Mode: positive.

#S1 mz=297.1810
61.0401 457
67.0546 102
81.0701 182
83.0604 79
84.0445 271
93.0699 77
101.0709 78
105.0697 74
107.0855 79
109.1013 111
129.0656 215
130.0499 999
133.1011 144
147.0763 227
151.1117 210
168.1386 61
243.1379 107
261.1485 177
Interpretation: Likely formula C15H24N2O4 ([M+H]+, ion C15H25N2O4+). Estimated probability 0.71. Eluted at 235 s.
Fragment ions: 168.1386: C10H18NO+; 151.1117: C10H15O+; 147.0763: C5H11N2O3+; 133.1011: C10H13+; 130.0499: C5H8NO3+; 129.0656: C5H9N2O2+; 109.1013: C8H13+; 107.0855: C8H11+; 105.0697: C8H9+; 101.0709: C4H9N2O+; 93.0699: C7H9+; 84.0445: C4H6NO+; 83.0604: C4H7N2+; 81.0701: C6H9+; 67.0546: C5H7+

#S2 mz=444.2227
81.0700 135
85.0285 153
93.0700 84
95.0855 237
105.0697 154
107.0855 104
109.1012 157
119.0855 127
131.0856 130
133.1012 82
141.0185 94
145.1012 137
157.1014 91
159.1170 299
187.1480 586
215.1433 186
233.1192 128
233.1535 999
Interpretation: Likely formula C21H30O9 ([M+NH4]+, ion C21H34NO9+). Estimated probability 0.97. Eluted at 239 s.
Fragment ions: 233.1535: C15H21O2+; 233.1192: C17H15N+•; 215.1433: C15H19O+; 187.1480: C14H19+; 159.1170: C12H15+; 157.1014: C12H13+; 145.1012: C11H13+; 141.0185: C6H5O4+; 133.1012: C10H13+; 131.0856: C10H11+; 119.0855: C9H11+; 109.1012: C8H13+; 107.0855: C8H11+; 105.0697: C8H9+; 95.0855: C7H11+; 93.0700: C7H9+; 85.0285: C4H5O2+; 81.0700: C6H9+

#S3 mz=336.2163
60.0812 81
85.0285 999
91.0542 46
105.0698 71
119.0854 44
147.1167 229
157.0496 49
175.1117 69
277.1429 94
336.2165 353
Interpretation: The ion is C19H30NO4+. Estimated probability 1.00. Eluted at 238 s.
Fragment ions: 336.2165: C19H30NO4+ (precursor); 277.1429: C16H21O4+; 175.1117: C12H15O+; 157.0496: C7H9O4+; 147.1167: C11H15+; 119.0854: C9H11+; 105.0698: C8H9+; 91.0542: C7H7+; 85.0285: C4H5O2+; 60.0812: C3H10N+

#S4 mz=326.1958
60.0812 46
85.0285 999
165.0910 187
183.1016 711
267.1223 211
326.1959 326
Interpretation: Fragments are those of a acylcarnitine. Mass fits CAR 10:3;O, C17H27NO5, as [M+H]+. Eluted at 237 s.
Fragment ions: 326.1959: C17H28NO5+ (precursor); 267.1223: C14H19O5+; 183.1016: C10H15O3+; 165.0910: C10H13O2+; 85.0285: C4H5O2+; 60.0812: C3H10N+

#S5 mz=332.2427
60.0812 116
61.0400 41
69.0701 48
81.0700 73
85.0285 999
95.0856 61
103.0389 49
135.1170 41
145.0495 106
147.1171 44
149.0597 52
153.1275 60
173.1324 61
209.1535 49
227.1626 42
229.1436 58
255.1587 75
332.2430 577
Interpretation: [M+H]+ of CAR 10:0;O, C17H33NO5 (rule-based lipid annotation). Eluted at 234 s.
Fragment ions: 332.2430: C17H34NO5+ (precursor); 255.1587: C14H23O4+; 229.1436: C12H21O4+; 173.1324: C13H17+; 153.1275: C10H17O+; 149.0597: C9H9O2+; 147.1171: C11H15+; 145.0495: C6H9O4+; 135.1170: C10H15+; 103.0389: C4H7O3+; 95.0856: C7H11+; 85.0285: C4H5O2+; 81.0700: C6H9+; 69.0701: C5H9+; 60.0812: C3H10N+

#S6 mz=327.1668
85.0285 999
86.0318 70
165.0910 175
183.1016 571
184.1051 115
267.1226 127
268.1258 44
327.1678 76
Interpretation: No confident match or formula. Eluted at 236 s.

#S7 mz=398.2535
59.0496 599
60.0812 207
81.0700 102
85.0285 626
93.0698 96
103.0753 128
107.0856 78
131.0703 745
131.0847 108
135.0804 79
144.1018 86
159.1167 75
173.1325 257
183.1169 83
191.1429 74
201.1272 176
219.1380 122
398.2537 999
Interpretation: CAR 14:3;O2, C21H35NO6, [M+H]+; acylcarnitine by its class-specific fragments. Eluted at 234 s.
Fragment ions: 398.2537: C21H36NO6+ (precursor); 219.1380: C14H19O2+; 201.1272: C14H17O+; 191.1429: C13H19O+; 183.1169: C14H15+; 173.1325: C13H17+; 159.1167: C12H15+; 144.1018: C7H14NO2+; 135.0804: C9H11O+; 131.0847: C10H11+; 131.0703: C6H11O3+; 107.0856: C8H11+; 103.0753: C5H11O2+; 93.0698: C7H9+; 85.0285: C4H5O2+; 81.0700: C6H9+; 60.0812: C3H10N+; 59.0496: C3H7O+

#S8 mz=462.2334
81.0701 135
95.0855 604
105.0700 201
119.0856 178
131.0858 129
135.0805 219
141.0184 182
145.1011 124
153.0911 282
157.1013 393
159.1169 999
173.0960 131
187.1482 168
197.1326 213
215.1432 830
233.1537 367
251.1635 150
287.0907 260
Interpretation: Likely formula C21H32O10 ([M+NH4]+, ion C21H36NO10+). Estimated probability 0.99. Eluted at 234 s.
Fragment ions: 251.1635: C15H23O3+; 233.1537: C15H21O2+; 215.1432: C15H19O+; 197.1326: C15H17+; 187.1482: C14H19+; 173.0960: C12H13O+; 159.1169: C12H15+; 157.1013: C12H13+; 153.0911: C9H13O2+; 145.1011: C11H13+; 141.0184: C6H5O4+; 135.0805: C9H11O+; 131.0858: C10H11+; 119.0856: C9H11+; 105.0700: C8H9+; 95.0855: C7H11+; 81.0701: C6H9+

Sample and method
Species: Homo sapiens
Mass spectrometer: Q Exactive
Study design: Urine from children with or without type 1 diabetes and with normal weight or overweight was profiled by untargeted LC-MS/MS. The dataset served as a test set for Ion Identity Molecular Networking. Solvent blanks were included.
Material: urine
Method: C18 RP-UHPLC, positive mode, Q Exactive
Project: IIN - Seed Urine Data
Tags: Urine, Diabetes, Human
